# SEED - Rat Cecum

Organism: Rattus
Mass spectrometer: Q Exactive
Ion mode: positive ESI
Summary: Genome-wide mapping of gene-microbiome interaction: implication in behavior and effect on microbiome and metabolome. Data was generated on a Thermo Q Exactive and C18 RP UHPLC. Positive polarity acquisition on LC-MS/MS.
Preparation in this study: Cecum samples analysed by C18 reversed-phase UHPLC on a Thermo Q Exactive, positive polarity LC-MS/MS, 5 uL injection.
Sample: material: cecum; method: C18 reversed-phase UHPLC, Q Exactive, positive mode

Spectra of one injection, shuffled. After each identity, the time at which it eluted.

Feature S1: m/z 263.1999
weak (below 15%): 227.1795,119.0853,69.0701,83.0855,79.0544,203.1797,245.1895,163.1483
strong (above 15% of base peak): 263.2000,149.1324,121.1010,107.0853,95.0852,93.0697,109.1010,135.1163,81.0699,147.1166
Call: Composition C17H27O2+; not identified further. Elutes at 404 s.
Assigned peaks: m/z 69.0701 C5H9+; m/z 79.0544 C6H7+; m/z 81.0699 C6H9+; m/z 83.0855 C6H11+; m/z 93.0697 C7H9+; m/z 95.0852 C7H11+; m/z 107.0853 C8H11+; m/z 109.1010 C8H13+; m/z 119.0853 C9H11+; m/z 121.1010 C9H13+; m/z 135.1163 C10H15+; m/z 147.1166 C11H15+; m/z 149.1324 C11H17+; m/z 163.1483 C12H19+; m/z 203.1797 C15H23+; m/z 227.1795 C17H23+; m/z 245.1895 C17H25O+; m/z 263.2000 C17H27O2+ precursor

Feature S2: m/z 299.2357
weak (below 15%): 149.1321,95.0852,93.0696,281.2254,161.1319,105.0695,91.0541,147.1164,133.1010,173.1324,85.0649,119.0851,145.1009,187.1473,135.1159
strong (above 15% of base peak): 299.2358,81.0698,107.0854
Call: Composition C21H31O+; not identified further. Likely class: Steroids and steroid derivatives. Elutes at 449 s.
Assigned peaks: m/z 81.0698 C6H9+; m/z 85.0649 C5H9O+; m/z 91.0541 C7H7+; m/z 93.0696 C7H9+; m/z 95.0852 C7H11+; m/z 105.0695 C8H9+; m/z 107.0854 C8H11+; m/z 119.0851 C9H11+; m/z 133.1010 C10H13+; m/z 135.1159 C10H15+; m/z 145.1009 C11H13+; m/z 147.1164 C11H15+; m/z 149.1321 C11H17+; m/z 161.1319 C12H17+; m/z 173.1324 C13H17+; m/z 187.1473 C14H19+; m/z 281.2254 C21H29+; m/z 299.2358 C21H31O+ precursor

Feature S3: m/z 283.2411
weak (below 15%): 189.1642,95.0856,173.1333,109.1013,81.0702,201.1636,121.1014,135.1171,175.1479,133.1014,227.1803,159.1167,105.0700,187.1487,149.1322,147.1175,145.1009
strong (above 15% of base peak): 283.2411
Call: Composition C21H31+; not identified further. Elutes at 396 s.
Assigned peaks: m/z 81.0702 C6H9+; m/z 95.0856 C7H11+; m/z 105.0700 C8H9+; m/z 109.1013 C8H13+; m/z 121.1014 C9H13+; m/z 133.1014 C10H13+; m/z 135.1171 C10H15+; m/z 145.1009 C11H13+; m/z 147.1175 C11H15+; m/z 149.1322 C11H17+; m/z 159.1167 C12H15+; m/z 175.1479 C13H19+; m/z 187.1487 C14H19+; m/z 189.1642 C14H21+; m/z 201.1636 C15H21+; m/z 283.2411 C21H31+ precursor
Structure candidates for C21H34O2 [M+H-2H2O]+, most likely first: 0.16 C=CC1CCC2C3C(O)CC4CC(O)CCC4(C)C3CCC12C; 0.09 C=CC1CCC2C3CCC4CC(O)CCC4(C)C3CC(O)C12C; 0.75 something else

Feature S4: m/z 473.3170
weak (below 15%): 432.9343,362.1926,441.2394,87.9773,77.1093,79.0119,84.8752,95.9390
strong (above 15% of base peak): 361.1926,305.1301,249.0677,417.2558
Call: Ion C29H46O3P+, likely [M+H]+ of C29H45O3P; structure open. Likely class: Benzene and substituted derivatives. Elutes at 543 s.
Assigned peaks: m/z 249.0677 C13H14O3P+; m/z 305.1301 C17H22O3P+; m/z 361.1926 C21H30O3P+; m/z 417.2558 C25H38O3P+
Structure candidates for C29H45O3P [M+H]+, most likely first: 0.25 CC(C)(C)c1ccc(OP(C)(=O)Oc2ccc(C(C)(C)C)cc2C(C)(C)C)c(C(C)(C)C)c1; 0.14 bis(2,4-ditert-butylphenyl) methyl phosphite, COP(Oc1ccc(C(C)(C)C)cc1C(C)(C)C)Oc1ccc(C(C)(C)C)cc1C(C)(C)C; 0.11 Cc1cc(C(C)(C)C)c(OP(O)Oc2ccc(C(C)(C)C)cc2C(C)(C)C)c(C(C)(C)C)c1; 0.50 something else

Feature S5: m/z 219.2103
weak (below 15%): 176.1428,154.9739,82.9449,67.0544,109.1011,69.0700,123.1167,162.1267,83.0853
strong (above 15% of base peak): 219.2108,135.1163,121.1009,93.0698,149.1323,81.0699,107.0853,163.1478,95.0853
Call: Composition C16H27+; not identified further. Elutes at 462 s.
Assigned peaks: m/z 67.0544 C5H7+; m/z 69.0700 C5H9+; m/z 81.0699 C6H9+; m/z 83.0853 C6H11+; m/z 93.0698 C7H9+; m/z 95.0853 C7H11+; m/z 107.0853 C8H11+; m/z 109.1011 C8H13+; m/z 121.1009 C9H13+; m/z 123.1167 C9H15+; m/z 135.1163 C10H15+; m/z 149.1323 C11H17+; m/z 163.1478 C12H19+; m/z 219.2108 C16H27+ precursor

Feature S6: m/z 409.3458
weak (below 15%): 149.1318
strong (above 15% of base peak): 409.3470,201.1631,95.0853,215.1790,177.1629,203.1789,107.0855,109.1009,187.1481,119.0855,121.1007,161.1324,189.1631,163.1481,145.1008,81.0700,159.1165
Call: Composition C29H45O+; not identified further. Elutes at 483 s.
Assigned peaks: m/z 81.0700 C6H9+; m/z 95.0853 C7H11+; m/z 107.0855 C8H11+; m/z 109.1009 C8H13+; m/z 119.0855 C9H11+; m/z 121.1007 C9H13+; m/z 145.1008 C11H13+; m/z 149.1318 C11H17+; m/z 159.1165 C12H15+; m/z 161.1324 C12H17+; m/z 163.1481 C12H19+; m/z 177.1629 C13H21+; m/z 187.1481 C14H19+; m/z 189.1631 C14H21+; m/z 201.1631 C15H21+; m/z 203.1789 C15H23+; m/z 215.1790 C16H23+; m/z 409.3470 C29H45O+ precursor

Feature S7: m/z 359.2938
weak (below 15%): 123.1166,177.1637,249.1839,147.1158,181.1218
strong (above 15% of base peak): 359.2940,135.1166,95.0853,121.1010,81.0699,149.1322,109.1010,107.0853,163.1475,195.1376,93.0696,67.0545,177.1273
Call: Neutral formula C24H40O3 ([M+H-H2O]+); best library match Lithocholic acid, SMILES CC(CCC(=O)O)C1CCC2C3CCC4CC(O)CCC4(C)C3CCC12C. Class: Steroids and steroid derivatives. Elutes at 396 s.
Assigned peaks: m/z 67.0545 C5H7+; m/z 81.0699 C6H9+; m/z 93.0696 C7H9+; m/z 95.0853 C7H11+; m/z 107.0853 C8H11+; m/z 109.1010 C8H13+; m/z 121.1010 C9H13+; m/z 123.1166 C9H15+; m/z 135.1166 C10H15+; m/z 147.1158 C11H15+; m/z 149.1322 C11H17+; m/z 163.1475 C12H19+; m/z 177.1273 C12H17O+; m/z 177.1637 C13H21+; m/z 181.1218 C11H17O2+; m/z 195.1376 C12H19O2+; m/z 249.1839 C16H25O2+; m/z 359.2940 C24H39O2+ precursor

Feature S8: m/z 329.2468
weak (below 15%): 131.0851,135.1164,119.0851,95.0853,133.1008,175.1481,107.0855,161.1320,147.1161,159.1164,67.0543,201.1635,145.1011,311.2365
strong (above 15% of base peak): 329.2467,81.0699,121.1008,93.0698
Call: Composition C22H33O2+; not identified further. Likely class: Fatty Acyls. Elutes at 463 s.
Assigned peaks: m/z 67.0543 C5H7+; m/z 81.0699 C6H9+; m/z 93.0698 C7H9+; m/z 95.0853 C7H11+; m/z 107.0855 C8H11+; m/z 119.0851 C9H11+; m/z 121.1008 C9H13+; m/z 131.0851 C10H11+; m/z 133.1008 C10H13+; m/z 135.1164 C10H15+; m/z 145.1011 C11H13+; m/z 147.1161 C11H15+; m/z 159.1164 C12H15+; m/z 161.1320 C12H17+; m/z 175.1481 C13H19+; m/z 201.1635 C15H21+; m/z 311.2365 C22H31O+; m/z 329.2467 C22H33O2+ precursor

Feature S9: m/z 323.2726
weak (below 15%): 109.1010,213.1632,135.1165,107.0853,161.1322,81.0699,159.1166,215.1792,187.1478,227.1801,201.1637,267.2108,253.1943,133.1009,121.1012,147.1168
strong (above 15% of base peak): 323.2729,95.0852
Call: Composition C24H35+; not identified further. Elutes at 395 s.
Assigned peaks: m/z 81.0699 C6H9+; m/z 95.0852 C7H11+; m/z 107.0853 C8H11+; m/z 109.1010 C8H13+; m/z 121.1012 C9H13+; m/z 133.1009 C10H13+; m/z 135.1165 C10H15+; m/z 147.1168 C11H15+; m/z 159.1166 C12H15+; m/z 161.1322 C12H17+; m/z 187.1478 C14H19+; m/z 201.1637 C15H21+; m/z 213.1632 C16H21+; m/z 215.1792 C16H23+; m/z 253.1943 C19H25+; m/z 267.2108 C20H27+; m/z 323.2729 C24H35+ precursor

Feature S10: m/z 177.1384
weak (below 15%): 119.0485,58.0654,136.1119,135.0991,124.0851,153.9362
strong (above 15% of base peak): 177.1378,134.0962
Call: Ion C11H17N2+, likely [M+H]+ of C11H16N2; structure open. Elutes at 464 s.
Assigned peaks: m/z 58.0654 C3H8N+; m/z 134.0962 C9H12N+; m/z 136.1119 C9H14N+; m/z 177.1378 C11H17N2+ precursor
Structure candidates for C11H16N2 [M+H]+, most likely first: 0.20 1-(3-Methylphenyl)piperazine, Cc1cccc(N2CCNCC2)c1; 0.05 1-(4-methylphenyl)piperazine, Cc1ccc(N2CCNCC2)cc1; 0.03 Ortho-Methylphenylpiperazine, Cc1ccccc1N1CCNCC1; 0.03 1-methyl-3-phenylpiperazine, CN1CCNC(c2ccccc2)C1; 0.69 something else

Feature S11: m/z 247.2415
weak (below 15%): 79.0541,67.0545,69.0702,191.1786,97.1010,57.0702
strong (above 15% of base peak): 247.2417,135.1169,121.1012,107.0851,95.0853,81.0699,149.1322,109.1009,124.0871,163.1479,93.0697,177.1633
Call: Composition C18H31+; not identified further. Elutes at 412 s.
Assigned peaks: m/z 57.0702 C4H9+; m/z 67.0545 C5H7+; m/z 69.0702 C5H9+; m/z 79.0541 C6H7+; m/z 81.0699 C6H9+; m/z 93.0697 C7H9+; m/z 95.0853 C7H11+; m/z 97.1010 C7H13+; m/z 107.0851 C8H11+; m/z 109.1009 C8H13+; m/z 121.1012 C9H13+; m/z 135.1169 C10H15+; m/z 149.1322 C11H17+; m/z 163.1479 C12H19+; m/z 177.1633 C13H21+; m/z 191.1786 C14H23+; m/z 247.2417 C18H31+ precursor

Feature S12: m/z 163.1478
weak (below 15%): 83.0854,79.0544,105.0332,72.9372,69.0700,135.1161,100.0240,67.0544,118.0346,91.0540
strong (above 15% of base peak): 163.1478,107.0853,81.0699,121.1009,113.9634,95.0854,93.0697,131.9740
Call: Composition C12H19+; not identified further. Elutes at 405 s.
Assigned peaks: m/z 67.0544 C5H7+; m/z 69.0700 C5H9+; m/z 79.0544 C6H7+; m/z 81.0699 C6H9+; m/z 83.0854 C6H11+; m/z 91.0540 C7H7+; m/z 93.0697 C7H9+; m/z 95.0854 C7H11+; m/z 107.0853 C8H11+; m/z 121.1009 C9H13+; m/z 135.1161 C10H15+; m/z 163.1478 C12H19+ precursor

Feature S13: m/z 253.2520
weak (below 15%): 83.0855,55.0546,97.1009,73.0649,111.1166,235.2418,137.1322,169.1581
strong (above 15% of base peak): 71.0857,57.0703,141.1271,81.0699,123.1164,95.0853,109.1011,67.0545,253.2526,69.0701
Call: Composition C17H33O+; not identified further. Likely class: Fatty Acyls. Elutes at 430 s.
Assigned peaks: m/z 55.0546 C4H7+; m/z 57.0703 C4H9+; m/z 67.0545 C5H7+; m/z 69.0701 C5H9+; m/z 71.0857 C5H11+; m/z 73.0649 C4H9O+; m/z 81.0699 C6H9+; m/z 83.0855 C6H11+; m/z 95.0853 C7H11+; m/z 97.1009 C7H13+; m/z 109.1011 C8H13+; m/z 111.1166 C8H15+; m/z 123.1164 C9H15+; m/z 141.1271 C9H17O+; m/z 235.2418 C17H31+; m/z 253.2526 C17H33O+ precursor

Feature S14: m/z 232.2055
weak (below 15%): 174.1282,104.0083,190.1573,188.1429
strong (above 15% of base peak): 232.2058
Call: Composition C16H26N+; not identified further. Elutes at 541 s.
Assigned peaks: m/z 174.1282 C12H16N+; m/z 188.1429 C13H18N+; m/z 232.2058 C16H26N+ precursor

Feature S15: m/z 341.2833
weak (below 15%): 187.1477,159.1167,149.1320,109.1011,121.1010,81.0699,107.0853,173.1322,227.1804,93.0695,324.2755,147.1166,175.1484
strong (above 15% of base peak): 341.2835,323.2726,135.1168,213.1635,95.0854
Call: Composition C24H37O+; not identified further. Likely class: Steroids and steroid derivatives. Elutes at 397 s.
Assigned peaks: m/z 81.0699 C6H9+; m/z 93.0695 C7H9+; m/z 95.0854 C7H11+; m/z 107.0853 C8H11+; m/z 109.1011 C8H13+; m/z 121.1010 C9H13+; m/z 135.1168 C10H15+; m/z 147.1166 C11H15+; m/z 149.1320 C11H17+; m/z 159.1167 C12H15+; m/z 173.1322 C13H17+; m/z 175.1484 C13H19+; m/z 187.1477 C14H19+; m/z 213.1635 C16H21+; m/z 323.2726 C24H35+; m/z 341.2835 C24H37O+ precursor

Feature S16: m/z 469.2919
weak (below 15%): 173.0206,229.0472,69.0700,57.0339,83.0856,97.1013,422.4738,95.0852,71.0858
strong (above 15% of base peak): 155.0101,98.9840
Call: [M+H]+ of LPG O-16:1, C22H45O8P. Elutes at 399 s.
Assigned peaks: m/z 98.9840 H4O4P+; m/z 155.0101 C3H8O5P+; m/z 173.0206 C3H10O6P+; m/z 229.0472 C6H14O7P+

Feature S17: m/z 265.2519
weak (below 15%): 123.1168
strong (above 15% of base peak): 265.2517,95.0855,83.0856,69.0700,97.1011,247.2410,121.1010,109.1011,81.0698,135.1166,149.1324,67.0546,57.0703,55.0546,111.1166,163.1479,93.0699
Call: FA 18:1, C18H34O2, [M+H-H2O]+ (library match). (fatty acid). Elutes at 412 s.
Assigned peaks: m/z 55.0546 C4H7+; m/z 57.0703 C4H9+; m/z 67.0546 C5H7+; m/z 69.0700 C5H9+; m/z 81.0698 C6H9+; m/z 83.0856 C6H11+; m/z 93.0699 C7H9+; m/z 95.0855 C7H11+; m/z 97.1011 C7H13+; m/z 109.1011 C8H13+; m/z 111.1166 C8H15+; m/z 121.1010 C9H13+; m/z 123.1168 C9H15+; m/z 135.1166 C10H15+; m/z 149.1324 C11H17+; m/z 163.1479 C12H19+; m/z 247.2410 C18H31+; m/z 265.2517 C18H33O+ precursor

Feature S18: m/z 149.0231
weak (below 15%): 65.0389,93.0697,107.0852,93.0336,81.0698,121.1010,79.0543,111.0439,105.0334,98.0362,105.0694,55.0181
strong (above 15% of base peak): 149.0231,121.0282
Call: Composition C8H5O3+; not identified further. Elutes at 402 s.
Assigned peaks: m/z 65.0389 C5H5+; m/z 93.0336 C6H5O+; m/z 121.0282 C7H5O2+; m/z 149.0231 C8H5O3+ precursor

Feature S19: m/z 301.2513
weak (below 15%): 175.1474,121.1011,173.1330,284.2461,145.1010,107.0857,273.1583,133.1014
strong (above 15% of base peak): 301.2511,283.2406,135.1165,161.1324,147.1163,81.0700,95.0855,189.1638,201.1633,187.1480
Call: Composition C21H33O+; not identified further. Likely class: Steroids and steroid derivatives. Elutes at 396 s.
Assigned peaks: m/z 81.0700 C6H9+; m/z 95.0855 C7H11+; m/z 107.0857 C8H11+; m/z 121.1011 C9H13+; m/z 133.1014 C10H13+; m/z 135.1165 C10H15+; m/z 145.1010 C11H13+; m/z 147.1163 C11H15+; m/z 161.1324 C12H17+; m/z 173.1330 C13H17+; m/z 175.1474 C13H19+; m/z 187.1480 C14H19+; m/z 189.1638 C14H21+; m/z 201.1633 C15H21+; m/z 283.2406 C21H31+; m/z 301.2511 C21H33O+ precursor

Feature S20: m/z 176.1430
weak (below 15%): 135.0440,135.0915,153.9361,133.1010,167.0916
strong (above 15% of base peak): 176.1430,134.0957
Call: Composition C12H18N+; not identified further. Elutes at 431 s.
Assigned peaks: m/z 133.1010 C10H13+; m/z 134.0957 C9H12N+; m/z 176.1430 C12H18N+ precursor

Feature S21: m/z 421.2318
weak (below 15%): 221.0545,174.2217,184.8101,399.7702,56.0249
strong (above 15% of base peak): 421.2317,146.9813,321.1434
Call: Ion C18H39NaO7P+, likely [M+Na]+ of C18H39O7P; structure open. Likely class: Organic phosphoric acids and derivatives. Elutes at 391 s.
Assigned peaks: m/z 146.9813 C2H5NaO4P+; m/z 221.0545 C6H15NaO5P+; m/z 321.1434 C12H27NaO6P+; m/z 421.2317 C18H39NaO7P+ precursor
Structure candidates for C18H39O7P [M+Na]+, most likely first: 0.17 Tri(butoxyethyl)phosphate, CCCCOCCOP(=O)(OCCOCCCC)OCCOCCCC; 0.83 something else

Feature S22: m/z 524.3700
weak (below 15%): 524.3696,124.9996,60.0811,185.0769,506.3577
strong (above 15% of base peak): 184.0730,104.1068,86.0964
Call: [M+H]+ of LPC 18:0, C26H54NO7P (rule-based lipid annotation). Elutes at 413 s.
Assigned peaks: m/z 60.0811 C3H10N+; m/z 86.0964 C5H12N+; m/z 104.1068 C5H14NO+; m/z 124.9996 C2H6O4P+; m/z 184.0730 C5H15NO4P+; m/z 524.3696 C26H55NO7P+ precursor

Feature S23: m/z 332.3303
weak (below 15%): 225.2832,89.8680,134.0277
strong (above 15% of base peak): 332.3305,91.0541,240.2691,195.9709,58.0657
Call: [M]+ of C23H42N: Benzyl-dimethyl-tetradecylammonium, CCCCCCCCCCCCCC[N+](C)(C)Cc1ccccc1, or an isomer much like it. Likely class: Benzene and substituted derivatives. Elutes at 430 s.
Assigned peaks: m/z 58.0657 C3H8N+; m/z 91.0541 C7H7+; m/z 240.2691 C16H34N+; m/z 332.3305 C23H42N+ precursor
Structure candidates for C23H42N [M]+, most likely first: 0.95 Benzyl-dimethyl-tetradecylammonium, CCCCCCCCCCCCCC[N+](C)(C)Cc1ccccc1; 0.05 something else
